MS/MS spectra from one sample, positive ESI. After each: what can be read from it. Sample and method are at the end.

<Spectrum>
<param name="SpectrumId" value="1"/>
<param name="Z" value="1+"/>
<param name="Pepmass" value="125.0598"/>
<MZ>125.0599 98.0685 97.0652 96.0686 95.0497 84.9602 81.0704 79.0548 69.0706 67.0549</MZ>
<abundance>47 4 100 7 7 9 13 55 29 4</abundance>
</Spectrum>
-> Main product ions: 97.0652 C6H9O+, 81.0704 C6H9+, 79.0548 C6H7+, 69.0706 C5H9+. Ion formula C7H9O2+; adduct and structure open. (p = 0.94). Eluted at 0.5 min.

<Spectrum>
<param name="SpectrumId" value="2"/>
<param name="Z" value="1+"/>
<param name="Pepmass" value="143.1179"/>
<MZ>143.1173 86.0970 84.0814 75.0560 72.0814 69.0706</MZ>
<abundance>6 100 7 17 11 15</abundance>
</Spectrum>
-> Peaks explained: 86.0970 C5H12N+, 84.0814 C5H10N+, 75.0560 C2H7N2O+, 72.0814 C4H10N+, 69.0706 C5H9+. Ion formula C7H15N2O+; adduct and structure open. Class: Carboxylic acids and derivatives. (p = 1.00). Eluted at 0.5 min.

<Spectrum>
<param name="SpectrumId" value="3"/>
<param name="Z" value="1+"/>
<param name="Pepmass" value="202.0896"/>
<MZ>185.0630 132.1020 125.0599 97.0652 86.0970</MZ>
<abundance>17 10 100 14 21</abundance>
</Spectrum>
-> Assigned ions: 185.0630 C9H13O2S+, 132.1020 C6H14NO2+, 125.0599 C7H9O2+, 97.0652 C6H9O+, 86.0970 C5H12N+. Ion formula C9H16NO2S+; adduct and structure open. (p = 0.92). Eluted at 0.5 min.

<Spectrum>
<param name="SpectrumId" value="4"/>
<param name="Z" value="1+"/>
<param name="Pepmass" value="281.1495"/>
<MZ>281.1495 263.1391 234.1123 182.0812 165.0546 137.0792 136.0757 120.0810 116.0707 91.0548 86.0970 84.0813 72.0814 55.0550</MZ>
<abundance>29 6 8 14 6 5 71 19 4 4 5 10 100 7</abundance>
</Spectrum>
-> Diagnostic: 136.0757 tyrosine immonium, 91.0548 benzyl/tropylium, 72.0814 valine immonium. Level 3: C14H20N2O4 | [M+H]+ | Val-Tyr or isomer | CC(C)C(N)C(=O)NC(Cc1ccc(O)cc1)C(=O)O Alternative with the same formula: Tyrosyl-Valine (CC(C)C(NC(=O)C(N)Cc1ccc(O)cc1)C(=O)O). Belongs to Organic acids and derivatives > Carboxylic acids and derivatives. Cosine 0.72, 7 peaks. Eluted at 0.5 min.

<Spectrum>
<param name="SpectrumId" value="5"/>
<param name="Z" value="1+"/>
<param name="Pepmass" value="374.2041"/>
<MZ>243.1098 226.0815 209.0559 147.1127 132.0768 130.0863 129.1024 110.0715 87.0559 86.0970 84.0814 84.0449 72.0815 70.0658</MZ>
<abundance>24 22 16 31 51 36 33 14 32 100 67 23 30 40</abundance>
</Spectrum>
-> C15H28N5O6+; most likely C15H27N5O6 as [M+H]+. No structure assigned. Class: Polypeptides. (p = 0.96). Eluted at 0.6 min.
Possible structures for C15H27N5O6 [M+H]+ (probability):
- Asn-Gln-Ile, CCC(C)C(NC(=O)C(CCC(N)=O)NC(=O)C(N)CC(N)=O)C(=O)O 9%
- Asn-Gln-Leu, CC(C)CC(NC(=O)C(CCC(N)=O)NC(=O)C(N)CC(N)=O)C(=O)O 7%
- something else 84%

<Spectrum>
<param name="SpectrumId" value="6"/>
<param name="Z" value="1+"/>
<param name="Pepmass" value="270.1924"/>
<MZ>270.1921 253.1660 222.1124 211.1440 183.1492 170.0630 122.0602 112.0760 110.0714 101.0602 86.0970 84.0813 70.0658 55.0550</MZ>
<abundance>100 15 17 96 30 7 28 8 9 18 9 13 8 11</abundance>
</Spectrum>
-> Assigned ions: 211.1440 C11H19N2O2+, 183.1492 C10H19N2O+, 122.0602 C7H8NO+, 101.0602 C5H9O2+. C12H24N5O2+; most likely C12H23N5O2 as [M+H]+. No structure assigned. Class: Carboxylic acids and derivatives. (p = 0.71). Eluted at 0.6 min.
Possible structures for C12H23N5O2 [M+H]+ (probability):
- cyclo(L-Leu-Arg), CC(C)CC1NC(=O)C(CCCNC(=N)N)NC1=O 33%
- CCC(C)C1NC(=O)C(CCCNC(=N)N)NC1=O (in silico) 3%
- something else 64%

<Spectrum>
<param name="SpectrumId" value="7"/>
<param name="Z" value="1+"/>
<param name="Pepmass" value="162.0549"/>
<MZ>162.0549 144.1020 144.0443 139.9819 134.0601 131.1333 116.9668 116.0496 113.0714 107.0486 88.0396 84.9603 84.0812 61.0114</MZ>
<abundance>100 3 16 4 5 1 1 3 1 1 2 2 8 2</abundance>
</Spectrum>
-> Main product ions: 144.0443 C9H6NO+, 134.0601 C8H8NO+, 116.0496 C8H6N+. C9H8NO2+; most likely C9H7NO2 as [M+H]+. No structure assigned. (p = 0.91). Eluted at 0.6 min.

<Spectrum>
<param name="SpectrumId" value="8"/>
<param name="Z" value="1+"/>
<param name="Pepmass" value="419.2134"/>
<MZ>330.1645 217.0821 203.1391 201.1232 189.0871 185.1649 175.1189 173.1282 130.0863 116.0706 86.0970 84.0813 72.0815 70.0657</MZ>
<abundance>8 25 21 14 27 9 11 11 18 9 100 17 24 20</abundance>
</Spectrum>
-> C17H31N4O8+; most likely C17H30N4O8 as [M+H]+. No structure assigned. (p = 0.95). Eluted at 0.7 min.

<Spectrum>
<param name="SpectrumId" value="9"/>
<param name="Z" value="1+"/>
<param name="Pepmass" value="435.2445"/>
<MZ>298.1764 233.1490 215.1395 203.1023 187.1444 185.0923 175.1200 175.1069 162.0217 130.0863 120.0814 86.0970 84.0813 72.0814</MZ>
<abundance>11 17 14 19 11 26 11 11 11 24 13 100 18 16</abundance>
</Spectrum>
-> C18H35N4O8+; most likely C18H34N4O8 as [M+H]+. No structure assigned. Class: Polypeptides. (p = 0.97). Eluted at 0.7 min.
Possible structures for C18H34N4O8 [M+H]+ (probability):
- CC(C)CC(NC(=O)C(NC(=O)C(N)C(C)O)C(C)O)C(=O)NC(C(=O)O)C(C)O (in silico) 12%
- something else 88%

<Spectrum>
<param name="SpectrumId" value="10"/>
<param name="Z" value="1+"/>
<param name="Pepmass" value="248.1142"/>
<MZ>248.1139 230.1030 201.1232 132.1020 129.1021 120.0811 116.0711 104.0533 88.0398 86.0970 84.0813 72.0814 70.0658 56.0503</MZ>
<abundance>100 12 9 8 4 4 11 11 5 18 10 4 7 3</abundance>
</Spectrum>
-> Main product ions: 230.1030 C11H12N5O+, 116.0711 C5H10NO2+. Formula C11H13N5O2 ([M+H]+), rings plus double bonds: 8. No structure assigned. Eluted at 0.7 min.

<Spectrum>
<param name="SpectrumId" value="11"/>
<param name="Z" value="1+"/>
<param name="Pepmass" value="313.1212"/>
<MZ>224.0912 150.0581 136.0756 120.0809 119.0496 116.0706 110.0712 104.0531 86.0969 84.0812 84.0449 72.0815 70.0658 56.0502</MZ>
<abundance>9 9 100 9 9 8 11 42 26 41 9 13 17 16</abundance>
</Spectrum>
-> C14H21N2O4S+; most likely C14H20N2O4S as [M+H]+. No structure assigned. Class: Carboxylic acids and derivatives. (p = 0.95). Eluted at 0.8 min.
Possible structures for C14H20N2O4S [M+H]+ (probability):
- Tyr-Met, CSCCC(NC(=O)C(N)Cc1ccc(O)cc1)C(=O)O 9%
- Methionyl-tyrosine, CSCCC(N)C(=O)NC(Cc1ccc(O)cc1)C(=O)O 9%
- something else 82%

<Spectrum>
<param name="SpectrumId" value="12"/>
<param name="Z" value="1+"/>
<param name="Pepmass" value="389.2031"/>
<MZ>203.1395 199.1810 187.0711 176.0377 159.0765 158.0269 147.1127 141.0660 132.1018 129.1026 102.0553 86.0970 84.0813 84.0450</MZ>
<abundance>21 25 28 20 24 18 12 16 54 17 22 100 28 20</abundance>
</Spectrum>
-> Main product ions: 187.0711 C7H11N2O4+, 132.1018 C6H14NO2+, 86.0970 C5H12N+, 84.0813 C5H10N+. C16H29N4O7+; most likely C16H28N4O7 as [M+H]+. No structure assigned. (p = 0.95). Eluted at 1.1 min.

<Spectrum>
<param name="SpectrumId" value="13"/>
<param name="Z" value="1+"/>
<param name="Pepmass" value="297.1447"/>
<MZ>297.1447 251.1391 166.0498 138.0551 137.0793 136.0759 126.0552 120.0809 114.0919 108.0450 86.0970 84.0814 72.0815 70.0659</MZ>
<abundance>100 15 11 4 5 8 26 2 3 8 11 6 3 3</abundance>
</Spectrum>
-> C14H21N2O5+; most likely C14H20N2O5 as [M+H]+. No structure assigned. Class: Carboxylic acids and derivatives. (p = 0.91). Eluted at 1.2 min.

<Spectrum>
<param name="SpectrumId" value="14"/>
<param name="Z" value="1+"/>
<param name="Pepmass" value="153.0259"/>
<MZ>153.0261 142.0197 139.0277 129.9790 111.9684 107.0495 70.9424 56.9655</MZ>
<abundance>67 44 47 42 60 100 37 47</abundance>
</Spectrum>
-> No confident match or formula. Eluted at 1.5 min.

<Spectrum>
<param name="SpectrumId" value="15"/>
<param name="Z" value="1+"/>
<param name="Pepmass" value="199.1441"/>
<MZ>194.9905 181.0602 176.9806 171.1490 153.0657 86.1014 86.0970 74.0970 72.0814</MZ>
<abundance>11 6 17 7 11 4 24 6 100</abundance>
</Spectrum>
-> Ion formula C10H19N2O2+; adduct and structure open. This ion alone may not settle the call. (p = 0.98). Eluted at 1.7 min.

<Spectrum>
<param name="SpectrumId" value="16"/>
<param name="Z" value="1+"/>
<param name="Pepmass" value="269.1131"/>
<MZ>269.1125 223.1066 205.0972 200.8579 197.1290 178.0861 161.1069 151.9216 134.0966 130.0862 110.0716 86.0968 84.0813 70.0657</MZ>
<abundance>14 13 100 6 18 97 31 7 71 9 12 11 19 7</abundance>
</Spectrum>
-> C12H17N2O5+; most likely C12H16N2O5 as [M+H]+. No structure assigned. Class: Carboxylic acids and derivatives. (p = 0.97). Eluted at 1.9 min.
Possible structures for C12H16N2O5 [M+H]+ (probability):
- NC(CCCCn1c(C=O)ccc1C(=O)O)C(=O)O (in silico) 18%
- something else 82%

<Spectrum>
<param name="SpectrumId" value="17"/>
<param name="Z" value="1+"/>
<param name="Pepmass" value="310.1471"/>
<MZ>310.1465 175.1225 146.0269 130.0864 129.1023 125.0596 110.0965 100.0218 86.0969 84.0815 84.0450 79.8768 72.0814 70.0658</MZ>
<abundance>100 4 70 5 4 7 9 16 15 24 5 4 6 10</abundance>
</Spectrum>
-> C16H24NO3S+ fits the precursor and fragments; [M+H]+ of C16H23NO3S. Structure not assigned. Eluted at 1.9 min.

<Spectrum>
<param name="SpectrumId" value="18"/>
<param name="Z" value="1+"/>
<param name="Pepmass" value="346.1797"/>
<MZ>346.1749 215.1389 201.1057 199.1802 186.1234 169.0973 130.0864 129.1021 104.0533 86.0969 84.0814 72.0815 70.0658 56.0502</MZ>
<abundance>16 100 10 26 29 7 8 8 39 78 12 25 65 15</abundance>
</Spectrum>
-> C15H28N3O4S+; most likely C15H27N3O4S as [M+H]+. No structure assigned. (p = 0.97). Eluted at 1.9 min.
Possible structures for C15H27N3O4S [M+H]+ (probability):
- Met-Pro-Val, CSCCC(N)C(=O)N1CCCC1C(=O)NC(C(=O)O)C(C)C 32%
- something else 68%

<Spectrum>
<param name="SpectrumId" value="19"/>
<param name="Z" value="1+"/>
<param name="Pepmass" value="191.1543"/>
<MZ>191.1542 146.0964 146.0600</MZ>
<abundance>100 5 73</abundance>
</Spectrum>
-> No annotation. Eluted at 2.0 min.

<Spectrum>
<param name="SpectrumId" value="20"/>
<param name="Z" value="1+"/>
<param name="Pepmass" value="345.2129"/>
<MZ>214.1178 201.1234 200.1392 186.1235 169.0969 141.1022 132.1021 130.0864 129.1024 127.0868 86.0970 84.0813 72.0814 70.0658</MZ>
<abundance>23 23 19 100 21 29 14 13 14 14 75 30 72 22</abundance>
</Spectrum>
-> C15H29N4O5+; most likely C15H28N4O5 as [M+H]+. No structure assigned. (p = 0.98). Eluted at 2.0 min.
Possible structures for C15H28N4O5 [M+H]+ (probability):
- Asn-Val-Ile, CCC(C)C(NC(=O)C(NC(=O)C(N)CC(N)=O)C(C)C)C(=O)O 16%
- Asn-Val-Leu, CC(C)CC(NC(=O)C(NC(=O)C(N)CC(N)=O)C(C)C)C(=O)O 6%
- something else 78%

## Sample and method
Sample origin: Rattus norvegicus
Instrument: Q Exactive
Preparation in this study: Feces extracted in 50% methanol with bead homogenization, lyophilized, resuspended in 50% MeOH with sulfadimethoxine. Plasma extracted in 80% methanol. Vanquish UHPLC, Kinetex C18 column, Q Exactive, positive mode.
Extract: methanol-water methanol-water (1:1)
Time: time point 1
Material: feces
Method: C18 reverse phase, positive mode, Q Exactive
Latitude and longitude as deposited: 42.06 N, 87.67 W
Treatment: prebiotic diet (GOS and polydextrose)
Strain: Sprague Dawley
Study: ONR Primary - Stool and Plasma
